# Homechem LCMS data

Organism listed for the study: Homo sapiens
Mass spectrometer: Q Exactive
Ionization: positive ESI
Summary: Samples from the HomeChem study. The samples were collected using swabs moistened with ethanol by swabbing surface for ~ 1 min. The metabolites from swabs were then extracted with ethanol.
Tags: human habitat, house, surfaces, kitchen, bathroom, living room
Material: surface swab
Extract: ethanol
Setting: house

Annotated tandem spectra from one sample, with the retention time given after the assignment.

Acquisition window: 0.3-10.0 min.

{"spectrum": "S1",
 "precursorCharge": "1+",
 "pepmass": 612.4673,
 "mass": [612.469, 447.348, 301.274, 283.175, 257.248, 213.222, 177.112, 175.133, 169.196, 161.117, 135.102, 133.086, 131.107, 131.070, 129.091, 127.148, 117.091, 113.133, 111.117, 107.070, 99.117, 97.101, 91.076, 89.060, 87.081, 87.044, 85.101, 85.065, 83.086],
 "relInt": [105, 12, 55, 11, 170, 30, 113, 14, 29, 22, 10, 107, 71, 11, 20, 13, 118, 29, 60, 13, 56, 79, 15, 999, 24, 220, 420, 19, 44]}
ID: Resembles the [M+NH4]+ spectrum of Polidocanol (CCCCCCCCCCCCOCCOCCOCCOCCOCCOCCOCCOCCOCCO, m/z 600.4681); the precursor differs by +C. 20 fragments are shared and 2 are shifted. Likely C31H62O10, observed as [M+NH4]+. The link is tentative. Retention time: 7.5 min.
Peaks: 83.086 = C6H11+ | 85.065 = C5H9O+ | 85.101 = C6H13+ | 87.044 = C4H7O2+ | 89.060 = C4H9O2+ | 91.076 = C4H11O2+ | 97.101 = C7H13+ | 99.117 = C7H15+ | 107.070 = C4H11O3+ | 111.117 = C8H15+ | 113.133 = C8H17+ | 117.091 = C6H13O2+ | 127.148 = C9H19+ | 129.091 = C7H13O2+ | 131.070 = C6H11O3+ | 133.086 = C6H13O3+ | 135.102 = C6H15O3+ | 161.117 = C8H17O3+ | 169.196 = C12H25+ | 177.112 = C8H17O4+ | 213.222 = C14H29O+ | 257.248 = C16H33O2+ | 283.175 = C12H27O7+ | 301.274 = C18H37O3+ | 612.469 = C31H66NO10+ (precursor)

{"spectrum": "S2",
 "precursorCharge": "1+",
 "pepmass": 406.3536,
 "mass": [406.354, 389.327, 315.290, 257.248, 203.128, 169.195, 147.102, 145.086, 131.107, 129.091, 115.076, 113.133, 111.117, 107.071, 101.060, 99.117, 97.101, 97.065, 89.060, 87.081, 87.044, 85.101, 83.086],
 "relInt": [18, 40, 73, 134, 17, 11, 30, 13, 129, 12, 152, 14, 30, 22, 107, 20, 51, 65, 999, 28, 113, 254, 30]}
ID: Likely formula C22H44O5 ([M+NH4]+, ion C22H48NO5+). Confidence 0.97. Retention time: 7.4 min.
Peaks: 85.101 = C6H13+ | 87.044 = C4H7O2+ | 97.065 = C6H9O+ | 97.101 = C7H13+ | 101.060 = C5H9O2+ | 115.076 = C6H11O2+ | 131.107 = C7H15O2+ | 257.248 = C16H33O2+ | 315.290 = C19H39O3+ (C3H9NO2 lost) | 389.327 = C22H45O5+ (NH3 lost) | 406.354 = C22H48NO5+ (precursor)

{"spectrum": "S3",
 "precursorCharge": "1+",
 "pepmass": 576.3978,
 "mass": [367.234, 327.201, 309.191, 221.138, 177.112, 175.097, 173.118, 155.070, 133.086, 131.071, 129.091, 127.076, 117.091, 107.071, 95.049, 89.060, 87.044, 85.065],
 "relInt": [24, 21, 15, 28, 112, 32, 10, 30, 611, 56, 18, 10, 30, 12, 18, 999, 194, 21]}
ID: Likely formula C26H54O12 ([M+NH4]+, ion C26H58NO12+). Likely class: Organooxygen compounds. Confidence 0.93. Retention time: 3.6 min.
Peaks: 87.044 = C4H7O2+ | 89.060 = C4H9O2+ | 131.071 = C6H11O3+ | 133.086 = C6H13O3+ | 177.112 = C8H17O4+
Ranked candidates for C26H54O12 [M+NH4]+: 21% COCCOCCOCCOCCOCCOCCOCCOCCOCCOCCOCCOC(C)C | 9% CCCOCCOCCOCCOCCOCCOCCOCCOCCOCCOCCOCCOC | 4% CCCOCCOCCOCCOCC(COCCOCCOCCOC)OCCOCCOCCOC | 66% something else

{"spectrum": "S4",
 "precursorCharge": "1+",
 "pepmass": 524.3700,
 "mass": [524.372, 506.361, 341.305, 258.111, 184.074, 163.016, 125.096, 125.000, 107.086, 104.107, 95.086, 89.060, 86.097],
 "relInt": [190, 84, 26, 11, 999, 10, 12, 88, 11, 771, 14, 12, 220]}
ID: lysophosphatidylcholine; LPC 18:0; C26H54NO7P; [M+H]+. Retention time: 6.4 min.
Peaks: 86.097 = C5H12N+ | 104.107 = C5H14NO+ | 125.000 = C2H6O4P+ | 184.074 = C5H15NO4P+ | 506.361 = C26H53NO6P+ (H2O lost) | 524.372 = C26H55NO7P+ (precursor)

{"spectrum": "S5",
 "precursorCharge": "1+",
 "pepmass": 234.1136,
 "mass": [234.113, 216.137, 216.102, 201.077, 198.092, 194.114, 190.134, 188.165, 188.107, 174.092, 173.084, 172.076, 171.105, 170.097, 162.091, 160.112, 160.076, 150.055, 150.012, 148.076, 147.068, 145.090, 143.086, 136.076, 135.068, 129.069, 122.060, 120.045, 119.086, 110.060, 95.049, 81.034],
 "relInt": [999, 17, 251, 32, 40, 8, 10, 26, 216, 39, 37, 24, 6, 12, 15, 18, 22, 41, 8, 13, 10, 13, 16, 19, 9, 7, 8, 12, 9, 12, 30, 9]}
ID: Likely formula C13H15NO3 ([M+H]+, ion C13H16NO3+). Confidence 0.85. Retention time: 1.1 min.
Peaks: 95.049 = C6H7O+ | 110.060 = C6H8NO+ | 120.045 = C7H6NO+ | 136.076 = C8H10NO+ (C5H6O2 lost) | 143.086 = C11H11+ (C2H5NO3 lost) | 148.076 = C9H10NO+ (C4H6O2 lost) | 150.055 = C8H8NO2+ (C5H8O lost) | 160.076 = C10H10NO+ (C3H6O2 lost) | 160.112 = C11H14N+ (C2H2O3 lost) | 162.091 = C10H12NO+ (C3H4O2 lost) | 170.097 = C12H12N+ (CH2O2 + H2O lost) | 172.076 = C11H10NO+ (C2H6O2 lost) | 173.084 = C11H11NO+• | 174.092 = C11H12NO+ (C2H4O2 lost) | 188.107 = C12H14NO+ (CH2O2 lost) | 198.092 = C13H12NO+ (2 H2O lost) | 216.102 = C13H14NO2+ (H2O lost) | 234.113 = C13H16NO3+ (precursor)

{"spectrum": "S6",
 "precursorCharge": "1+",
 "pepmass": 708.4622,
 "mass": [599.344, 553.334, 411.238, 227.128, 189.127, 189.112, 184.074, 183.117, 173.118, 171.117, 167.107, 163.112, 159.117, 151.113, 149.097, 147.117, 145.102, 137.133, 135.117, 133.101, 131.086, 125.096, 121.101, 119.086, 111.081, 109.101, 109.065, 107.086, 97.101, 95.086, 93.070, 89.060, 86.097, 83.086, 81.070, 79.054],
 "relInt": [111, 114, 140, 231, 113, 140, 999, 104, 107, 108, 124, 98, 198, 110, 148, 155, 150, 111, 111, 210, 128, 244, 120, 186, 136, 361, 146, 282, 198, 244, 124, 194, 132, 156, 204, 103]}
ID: Precursor ion composition C39H67NO8P+; no structure assigned. Retention time: 6.0 min.
Peaks: 79.054 = C6H7+ | 81.070 = C6H9+ | 83.086 = C6H11+ | 86.097 = C5H12N+ | 93.070 = C7H9+ | 95.086 = C7H11+ | 97.101 = C7H13+ | 107.086 = C8H11+ | 109.065 = C7H9O+ | 109.101 = C8H13+ | 111.081 = C7H11O+ | 119.086 = C9H11+ | 121.101 = C9H13+ | 125.096 = C8H13O+ | 131.086 = C10H11+ | 133.101 = C10H13+ | 135.117 = C10H15+ | 137.133 = C10H17+ | 145.102 = C11H13+ | 147.117 = C11H15+ | 149.097 = C10H13O+ | 151.113 = C10H15O+ | 159.117 = C12H15+ | 163.112 = C11H15O+ | 167.107 = C10H15O2+ | 171.117 = C13H15+ | 173.118 = C9H17O3+ | 183.117 = C14H15+ | 184.074 = C5H15NO4P+ | 189.112 = C9H17O4+ | 189.127 = C13H17O+ | 227.128 = C12H19O4+

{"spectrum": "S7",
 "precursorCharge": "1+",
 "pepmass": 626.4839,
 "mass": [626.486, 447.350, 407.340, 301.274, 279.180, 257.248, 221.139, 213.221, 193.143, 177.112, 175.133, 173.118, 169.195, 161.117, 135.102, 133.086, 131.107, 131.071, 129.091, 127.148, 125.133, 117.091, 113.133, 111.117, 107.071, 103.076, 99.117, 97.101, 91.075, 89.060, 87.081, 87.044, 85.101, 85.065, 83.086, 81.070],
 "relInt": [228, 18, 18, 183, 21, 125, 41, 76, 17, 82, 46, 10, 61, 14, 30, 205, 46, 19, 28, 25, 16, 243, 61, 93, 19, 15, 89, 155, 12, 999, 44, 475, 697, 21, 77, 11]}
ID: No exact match. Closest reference: Polidocanol, CCCCCCCCCCCCOCCOCCOCCOCCOCCOCCOCCOCCOCCO ([M+NH4]+ 600.4681), shifted by +26.0157 (+C2H2). 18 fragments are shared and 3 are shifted. Formula C32H64O10, [M+NH4]+. Treat the relationship as a lead only. Retention time: 7.7 min.
Peaks: 81.070 = C6H9+ | 83.086 = C6H11+ | 85.101 = C6H13+ | 87.044 = C4H7O2+ | 89.060 = C4H9O2+ | 91.075 = C4H11O2+ | 97.101 = C7H13+ | 99.117 = C7H15+ | 107.071 = C4H11O3+ | 111.117 = C8H15+ | 113.133 = C8H17+ | 117.091 = C6H13O2+ | 125.133 = C9H17+ | 127.148 = C9H19+ | 131.071 = C6H11O3+ | 133.086 = C6H13O3+ | 135.102 = C6H15O3+ | 161.117 = C8H17O3+ | 169.195 = C12H25+ | 177.112 = C8H17O4+ | 213.221 = C14H29O+ | 221.139 = C10H21O5+ | 257.248 = C16H33O2+ | 301.274 = C18H37O3+ | 626.486 = C32H68NO10+ (precursor)

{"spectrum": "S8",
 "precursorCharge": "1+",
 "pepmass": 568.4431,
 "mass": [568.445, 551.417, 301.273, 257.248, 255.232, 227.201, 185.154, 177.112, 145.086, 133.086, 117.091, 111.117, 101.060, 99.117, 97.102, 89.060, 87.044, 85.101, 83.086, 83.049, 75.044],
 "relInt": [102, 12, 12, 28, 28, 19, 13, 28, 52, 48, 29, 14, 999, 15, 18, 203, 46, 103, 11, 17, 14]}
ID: Formula only (level 4): C29H58O9, [M+NH4]+. Retention time: 6.9 min.
Peaks: 85.101 = C6H13+ | 87.044 = C4H7O2+ | 89.060 = C4H9O2+ | 101.060 = C5H9O2+ | 133.086 = C6H13O3+ | 145.086 = C7H13O3+ | 568.445 = C29H62NO9+ (precursor)

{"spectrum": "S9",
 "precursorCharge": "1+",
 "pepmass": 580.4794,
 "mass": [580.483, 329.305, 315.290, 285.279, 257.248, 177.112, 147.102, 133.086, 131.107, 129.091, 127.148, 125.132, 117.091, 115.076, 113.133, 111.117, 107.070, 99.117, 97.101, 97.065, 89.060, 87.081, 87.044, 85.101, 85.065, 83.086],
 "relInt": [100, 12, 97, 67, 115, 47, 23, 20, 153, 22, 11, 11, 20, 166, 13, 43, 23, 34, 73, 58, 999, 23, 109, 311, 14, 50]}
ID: Likely formula C31H62O8 ([M+NH4]+, ion C31H66NO8+). Likely class: Organooxygen compounds. Confidence 0.91. Retention time: 8.0 min.
Peaks: 83.086 = C6H11+ | 85.101 = C6H13+ | 87.044 = C4H7O2+ | 97.065 = C6H9O+ | 97.101 = C7H13+ | 111.117 = C8H15+ | 115.076 = C6H11O2+ | 131.107 = C7H15O2+ | 257.248 = C16H33O2+ | 285.279 = C18H37O2+ | 315.290 = C19H39O3+ | 580.483 = C31H66NO8+ (precursor)
Ranked candidates for C31H62O8 [M+NH4]+: 16% C=CCOCCOCCOCCOCCOCCOCCOCCOCCCCCCCCCCCCCC (in silico) | 84% something else

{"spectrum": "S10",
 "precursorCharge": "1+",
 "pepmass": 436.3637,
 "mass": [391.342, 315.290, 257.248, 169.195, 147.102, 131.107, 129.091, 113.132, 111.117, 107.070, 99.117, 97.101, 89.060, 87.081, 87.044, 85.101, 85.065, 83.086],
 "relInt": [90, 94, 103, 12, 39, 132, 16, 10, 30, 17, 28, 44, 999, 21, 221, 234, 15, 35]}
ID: Tentative composition C23H50NO6+. Confidence 0.81. Retention time: 7.7 min.
Peaks: 85.101 = C6H13+ | 87.044 = C4H7O2+ | 97.101 = C7H13+ | 131.107 = C7H15O2+ | 257.248 = C16H33O2+ | 315.290 = C19H39O3+ | 391.342 = C22H47O5+ (CH3NO lost)

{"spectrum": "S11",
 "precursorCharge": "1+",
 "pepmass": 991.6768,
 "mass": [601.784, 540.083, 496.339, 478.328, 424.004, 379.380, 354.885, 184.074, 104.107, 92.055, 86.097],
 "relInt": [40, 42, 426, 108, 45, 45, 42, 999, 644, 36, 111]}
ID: The ion is C48H101N2O14P2+. Likely class: Glycerophospholipids. Confidence 0.98. Retention time: 5.8 min.
Peaks: 86.097 = C5H12N+ | 104.107 = C5H14NO+ | 184.074 = C5H15NO4P+ | 478.328 = C24H49NO6P+

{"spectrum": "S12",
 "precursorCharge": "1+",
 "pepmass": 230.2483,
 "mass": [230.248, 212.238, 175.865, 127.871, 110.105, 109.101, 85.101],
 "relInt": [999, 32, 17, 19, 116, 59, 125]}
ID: The ion is C14H32NO+. Confidence 0.97. Retention time: 4.9 min.
Peaks: 85.101 = C6H13+ | 109.101 = C8H13+ | 212.238 = C14H30N+ (H2O lost) | 230.248 = C14H32NO+ (precursor)

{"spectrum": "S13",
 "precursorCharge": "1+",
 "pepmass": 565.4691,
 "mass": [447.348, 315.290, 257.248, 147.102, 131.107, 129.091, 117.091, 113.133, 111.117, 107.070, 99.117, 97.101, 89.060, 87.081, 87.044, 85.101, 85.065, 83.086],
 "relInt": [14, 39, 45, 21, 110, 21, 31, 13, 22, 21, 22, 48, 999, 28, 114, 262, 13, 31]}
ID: Likely formula C31H64O8 ([M+H]+, ion C31H65O8+). Likely class: Organooxygen compounds. Confidence 0.99. Retention time: 7.9 min.
Peaks: 85.101 = C6H13+ | 87.044 = C4H7O2+ | 97.101 = C7H13+ | 131.107 = C7H15O2+ | 257.248 = C16H33O2+
Ranked candidates for C31H64O8 [M+H]+: 44% CCCCCCCCCCCCOCC(C)OCC(C)OCC(C)OCC(C)OCC(C)OCCOCCO | 56% something else

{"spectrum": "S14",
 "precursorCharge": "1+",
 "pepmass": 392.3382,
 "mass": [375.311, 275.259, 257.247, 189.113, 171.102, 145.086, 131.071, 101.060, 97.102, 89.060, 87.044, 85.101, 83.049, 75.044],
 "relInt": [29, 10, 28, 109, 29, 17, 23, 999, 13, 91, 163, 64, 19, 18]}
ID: Likely formula C21H42O5 ([M+NH4]+, ion C21H46NO5+). Confidence 0.97. Retention time: 7.1 min.
Peaks: 85.101 = C6H13+ | 87.044 = C4H7O2+ | 101.060 = C5H9O2+ | 189.113 = C9H17O4+

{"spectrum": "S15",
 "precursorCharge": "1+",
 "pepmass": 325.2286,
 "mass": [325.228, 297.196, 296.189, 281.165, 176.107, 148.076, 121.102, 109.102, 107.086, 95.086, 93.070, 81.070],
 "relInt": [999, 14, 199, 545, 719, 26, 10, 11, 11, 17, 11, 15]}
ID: The ion is C21H29N2O+. Likely class: Benzene and substituted derivatives. Confidence 1.00. Retention time: 6.0 min.
Peaks: 176.107 = C11H14NO+ | 281.165 = C18H21N2O+ (C3H8 lost) | 296.189 = C19H24N2O+• | 325.228 = C21H29N2O+ (precursor)

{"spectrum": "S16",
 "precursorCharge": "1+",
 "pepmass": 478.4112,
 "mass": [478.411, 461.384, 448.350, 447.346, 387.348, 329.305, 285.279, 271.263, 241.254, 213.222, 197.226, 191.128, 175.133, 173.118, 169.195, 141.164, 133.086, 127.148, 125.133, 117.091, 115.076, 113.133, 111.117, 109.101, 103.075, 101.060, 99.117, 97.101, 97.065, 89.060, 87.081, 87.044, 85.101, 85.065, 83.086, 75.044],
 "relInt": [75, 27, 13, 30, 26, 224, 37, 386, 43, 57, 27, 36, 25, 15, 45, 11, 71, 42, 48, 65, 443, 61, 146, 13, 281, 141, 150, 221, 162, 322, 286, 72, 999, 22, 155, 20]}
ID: Likely formula C26H52O6 ([M+NH4]+, ion C26H56NO6+). Likely class: Organooxygen compounds. Confidence 0.97. Retention time: 7.9 min.
Peaks: 83.086 = C6H11+ | 85.101 = C6H13+ | 87.044 = C4H7O2+ | 87.081 = C5H11O+ | 97.065 = C6H9O+ | 97.101 = C7H13+ | 99.117 = C7H15+ | 101.060 = C5H9O2+ | 103.075 = C5H11O2+ | 111.117 = C8H15+ | 113.133 = C8H17+ | 115.076 = C6H11O2+ | 117.091 = C6H13O2+ | 125.133 = C9H17+ | 127.148 = C9H19+ | 169.195 = C12H25+ | 213.222 = C14H29O+ | 271.263 = C17H35O2+ | 329.305 = C20H41O3+ | 478.411 = C26H56NO6+ (precursor)

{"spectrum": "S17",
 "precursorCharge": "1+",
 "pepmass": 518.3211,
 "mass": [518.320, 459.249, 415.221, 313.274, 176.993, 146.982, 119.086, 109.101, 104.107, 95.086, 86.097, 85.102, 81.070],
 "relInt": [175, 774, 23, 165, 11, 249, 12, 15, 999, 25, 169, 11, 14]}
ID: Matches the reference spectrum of LPC 16:0: C24H50NO7P, ion [M+Na]+. Compound class: lysophosphatidylcholine. Retention time: 5.8 min.
Peaks: 81.070 = C6H9+ | 85.102 = C6H13+ | 86.097 = C5H12N+ | 95.086 = C7H11+ | 104.107 = C5H14NO+ | 109.101 = C8H13+ | 146.982 = C2H5NaO4P+ | 176.993 = C3H7NaO5P+ | 313.274 = C19H37O3+ | 415.221 = C19H37NaO6P+ | 459.249 = C21H41NaO7P+ (C3H9N lost) | 518.320 = C24H50NNaO7P+ (precursor)

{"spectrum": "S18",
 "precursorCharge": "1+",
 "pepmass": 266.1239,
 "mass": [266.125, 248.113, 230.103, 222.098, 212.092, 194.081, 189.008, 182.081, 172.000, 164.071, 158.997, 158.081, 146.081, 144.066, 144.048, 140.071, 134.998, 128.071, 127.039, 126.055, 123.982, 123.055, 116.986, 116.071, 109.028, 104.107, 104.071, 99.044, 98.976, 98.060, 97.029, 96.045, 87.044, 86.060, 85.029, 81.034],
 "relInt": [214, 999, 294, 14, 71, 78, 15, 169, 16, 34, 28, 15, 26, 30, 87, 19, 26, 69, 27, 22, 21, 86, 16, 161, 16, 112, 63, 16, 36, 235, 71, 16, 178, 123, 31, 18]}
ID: Likely formula C10H19NO7 ([M+H]+, ion C10H20NO7+). Likely class: Carboxylic acids and derivatives. Confidence 0.98. Retention time: 0.4 min.
Peaks: 86.060 = C4H8NO+ | 87.044 = C4H7O2+ | 97.029 = C5H5O2+ | 98.060 = C5H8NO+ | 104.071 = C4H10NO2+ | 104.107 = C5H14NO+ | 116.071 = C5H10NO2+ | 128.071 = C6H10NO2+ | 182.081 = C9H12NO3+ (CH8O4 lost) | 194.081 = C10H12NO3+ (H8O4 lost) | 212.092 = C10H14NO4+ (3 H2O lost) | 230.103 = C10H16NO5+ (2 H2O lost) | 248.113 = C10H18NO6+ (H2O lost) | 266.125 = C10H20NO7+ (precursor)
Ranked candidates for C10H19NO7 [M+H]+: 30% 1-[(3-carboxypropyl)amino]-1-deoxy-fructofuranose, O=C(O)CCCNCC1(O)OC(CO)C(O)C1O | 9% O=C(O)CCCNCC1(O)OCC(O)C(O)C1O | 6% O=C(O)CCCNC1C(O)OC(CO)C(O)C1O | 4% O=C(O)CCCNCC(=O)C(O)C(O)C(O)CO | 3% O=C(O)CCCNCC1OC(O)(CO)C(O)C1O | 48% something else
